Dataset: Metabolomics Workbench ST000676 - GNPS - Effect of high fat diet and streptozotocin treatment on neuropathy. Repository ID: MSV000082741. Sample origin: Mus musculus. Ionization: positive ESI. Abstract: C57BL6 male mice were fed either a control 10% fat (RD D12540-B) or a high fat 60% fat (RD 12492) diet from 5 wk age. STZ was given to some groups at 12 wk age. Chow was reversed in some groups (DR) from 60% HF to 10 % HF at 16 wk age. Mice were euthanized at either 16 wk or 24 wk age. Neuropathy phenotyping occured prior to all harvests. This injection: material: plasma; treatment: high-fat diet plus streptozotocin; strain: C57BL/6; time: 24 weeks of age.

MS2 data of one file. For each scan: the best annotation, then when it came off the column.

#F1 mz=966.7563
large (over 25%): 966.7576 [C63H100NO6+ precursor]
medium (5 to 25%): 621.4905, 647.5060, 949.7328 [C63H97O6+ (loss of NH3)], 645.4893 [C43H65O4+], 669.4888 [C45H65O4+]
small (up to 5%): 337.2753 [C21H37O3+], 963.6702, 623.5067, 671.5073 [C45H67O4+], 311.2377 [C22H31O+], 201.1637 [C15H21+], 267.2109 [C20H27+], 285.2227, 385.2760, 293.2269, 931.7219, 269.2278
-> Ion formula C63H100NO6+; adduct and structure open. Class: Glycerolipids. (p = 0.99). Retention time: 9.7 min.

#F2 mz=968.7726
large (over 25%): 968.7728 [C63H102NO6+ precursor], 623.5051 [C41H67O4+], 647.5052 [C43H67O4+]
medium (5 to 25%): 951.7490 [C63H99O6+ (loss of NH3)], 649.5217, 671.5056 [C45H67O4+], 337.2751 [C21H37O3+]
small (up to 5%): 621.4907, 269.2273 [C20H29+], 669.4899 [C45H65O4+], 339.2908 [C21H39O3+], 965.6843, 311.2385 [C22H31O+], 203.1796 [C15H23+], 287.2379 [C20H31O+], 625.5206 [C41H69O4+], 293.2264 [C22H29+], 385.2754 [C25H37O3+], 933.7344 [C63H97O5+ (loss of H2O + NH3)], 201.1635, 285.2224, 267.2122
-> Ion formula C63H102NO6+; adduct and structure open. Class: Glycerolipids. (p = 1.00). Retention time: 9.9 min.

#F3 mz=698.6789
large (over 25%): 698.6719, 369.3523 [C27H45+]
medium (5 to 25%): 663.5699, 638.1574, 295.2281, 639.1583, 59.0623, 88.1129 [C5H14N+]
small (up to 5%): 656.1644, 640.6083, 594.1553, 583.5312, 277.2199, 367.3412, 583.5664, 645.5552, 243.2106, 622.6060, 370.3601, 680.5679
-> CE 20:0, C47H84O2, [M+NH4]+; cholesteryl ester by its class-specific fragments. Retention time: 8.3 min.

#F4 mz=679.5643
large (over 25%): 369.3506 [C27H45+], 679.5604 [C45H75O4+ precursor]
medium (5 to 25%): 293.2106 [C18H29O3+], 311.2204 [C18H31O4+], 619.1905
small (up to 5%): 661.5563 [C45H73O3+ (loss of H2O)], 619.1716, 662.4583, 581.5426, 243.2116, 617.1752, 311.2382
-> Ion formula C45H75O4+; adduct and structure open. Class: Steroids and steroid derivatives. (p = 0.98). Retention time: 8.8 min.

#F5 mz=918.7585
large (over 25%): 918.7568 [C59H100NO6+ precursor], 599.5041 [C39H67O4+], 597.4890 [C39H65O4+]
medium (5 to 25%): 621.4894 [C41H65O4+], 901.7312 [C59H97O6+ (loss of NH3)], 623.5045 [C41H67O4+], 573.4903, 337.2747 [C21H37O3+]
small (up to 5%): 285.2208 [C20H29O+], 883.7150 [C59H95O5+ (loss of H2O + NH3)], 647.5046 [C43H67O4+], 915.8198, 287.2368 [C20H31O+], 619.4728 [C41H63O4+], 335.2561 [C21H35O3+], 267.2100 [C20H27+], 269.2257 [C20H29+], 201.1627 [C15H21+], 601.5215, 263.2378, 203.1786, 261.2189
-> Ion formula C59H100NO6+; adduct and structure open. Class: Glycerolipids. (p = 1.00). Retention time: 9.9 min.

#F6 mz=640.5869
large (over 25%): 605.5529 [C39H73O4+ (loss of H2O + NH3)], 640.5900 [C39H78NO5+ precursor], 341.3061 [C21H41O3+], 339.2918 [C24H37N+•]
small (up to 5%): 623.5753, 623.5462, 623.3357
-> Ion formula C39H78NO5+; adduct and structure open. Class: Glycerolipids. (p = 1.00). Retention time: 8.5 min.

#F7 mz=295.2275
large (over 25%): 277.2164 [C18H29O2+ (loss of H2O)], 295.2266 [C18H31O3+ precursor]
medium (5 to 25%): 179.1432 [C12H19O+], 149.0249, 151.1116 [C10H15O+], 259.2057 [C18H27O+ (loss of 2 H2O)], 205.0851
small (up to 5%): 135.1164 [C10H15+], 93.0722, 161.1323 [C12H17+], 162.0983, 107.0879, 241.2003, 67.0564, 79.0550, 95.0500, 99.0812, 121.1030, 95.0855, 81.0694, 149.1336, 81.0340
-> Ion formula C18H31O3+; adduct and structure open. (p = 1.00). Retention time: 9.5 min.
